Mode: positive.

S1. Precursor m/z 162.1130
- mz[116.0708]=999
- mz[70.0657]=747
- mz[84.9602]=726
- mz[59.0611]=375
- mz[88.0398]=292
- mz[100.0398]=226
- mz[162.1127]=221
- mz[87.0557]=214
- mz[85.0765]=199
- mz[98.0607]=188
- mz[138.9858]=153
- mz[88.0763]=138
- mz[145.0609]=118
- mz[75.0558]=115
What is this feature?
The ion is C7H16NO3+. RT = 1.8 min.
Peaks:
  70.0657 C4H8N+ (loss of C3H8O3)
  88.0398 C3H6NO2+ (loss of C4H10O)
  88.0763 C4H10NO+ (loss of C3H6O2)
  98.0607 C5H8NO+ (loss of C2H8O2)
  100.0398 C4H6NO2+ (loss of C3H10O)
  116.0708 C5H10NO2+ (loss of C2H6O)
  162.1127 precursor

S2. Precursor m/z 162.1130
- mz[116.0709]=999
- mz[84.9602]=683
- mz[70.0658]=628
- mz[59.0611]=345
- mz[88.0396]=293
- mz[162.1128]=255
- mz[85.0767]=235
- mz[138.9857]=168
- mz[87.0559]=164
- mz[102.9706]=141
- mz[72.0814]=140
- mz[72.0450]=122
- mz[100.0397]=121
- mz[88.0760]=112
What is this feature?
The ion is C7H16NO3+. RT = 1.8 min.
Peaks:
  70.0658 C4H8N+ (loss of C3H8O3)
  72.0450 C3H6NO+ (loss of C4H10O2)
  72.0814 C4H10N+ (loss of C3H6O3)
  88.0396 C3H6NO2+ (loss of C4H10O)
  88.0760 C4H10NO+ (loss of C3H6O2)
  100.0397 C4H6NO2+ (loss of C3H10O)
  116.0709 C5H10NO2+ (loss of C2H6O)
  162.1128 precursor

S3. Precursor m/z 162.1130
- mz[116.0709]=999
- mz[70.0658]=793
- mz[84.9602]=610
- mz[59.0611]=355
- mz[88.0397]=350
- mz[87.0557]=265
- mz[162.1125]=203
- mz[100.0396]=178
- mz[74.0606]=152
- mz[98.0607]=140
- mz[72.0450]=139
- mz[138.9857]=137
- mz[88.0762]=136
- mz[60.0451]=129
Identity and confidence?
The ion is C7H16NO3+. RT = 1.8 min.
Peaks:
  60.0451 C2H6NO+
  70.0658 C4H8N+ (loss of C3H8O3)
  72.0450 C3H6NO+ (loss of C4H10O2)
  74.0606 C3H8NO+ (loss of C4H8O2)
  88.0397 C3H6NO2+ (loss of C4H10O)
  88.0762 C4H10NO+ (loss of C3H6O2)
  98.0607 C5H8NO+ (loss of C2H8O2)
  100.0396 C4H6NO2+ (loss of C3H10O)
  116.0709 C5H10NO2+ (loss of C2H6O)
  162.1125 precursor

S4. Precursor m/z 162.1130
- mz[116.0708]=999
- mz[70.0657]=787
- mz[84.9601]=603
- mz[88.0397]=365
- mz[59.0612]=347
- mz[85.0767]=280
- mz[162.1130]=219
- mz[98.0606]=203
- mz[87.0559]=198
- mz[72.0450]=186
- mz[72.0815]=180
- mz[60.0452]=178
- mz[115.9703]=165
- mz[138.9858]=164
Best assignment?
The ion is C7H16NO3+. RT = 1.9 min.
Peaks:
  60.0452 C2H6NO+
  70.0657 C4H8N+ (loss of C3H8O3)
  72.0450 C3H6NO+ (loss of C4H10O2)
  72.0815 C4H10N+ (loss of C3H6O3)
  88.0397 C3H6NO2+ (loss of C4H10O)
  98.0606 C5H8NO+ (loss of C2H8O2)
  116.0708 C5H10NO2+ (loss of C2H6O)
  162.1130 precursor

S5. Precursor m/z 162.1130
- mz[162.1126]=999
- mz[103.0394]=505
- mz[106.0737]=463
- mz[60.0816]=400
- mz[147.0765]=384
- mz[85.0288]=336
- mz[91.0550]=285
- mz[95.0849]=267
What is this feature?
The ion is C7H16NO3+. RT = 7.0 min.
Peaks:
  60.0816 C3H10N+
  85.0288 C4H5O2+ (loss of C3H11NO)
  91.0550 C7H7+ (loss of H9NO3)
  103.0394 C4H7O3+ (loss of C3H9N)
  162.1126 precursor

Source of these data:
Source given for the study: chemicals
Mass spectrometer: Q Exactive Plus
Preparation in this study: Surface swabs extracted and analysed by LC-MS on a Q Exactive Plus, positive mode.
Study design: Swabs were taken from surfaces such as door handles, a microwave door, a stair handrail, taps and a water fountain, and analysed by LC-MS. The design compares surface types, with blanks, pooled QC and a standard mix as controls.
Sample metadata: door handle site: A; material: surface swab; method: positive mode, Q Exactive Plus; setting: door handle
Dataset: 06242021-swab-project- -run-by
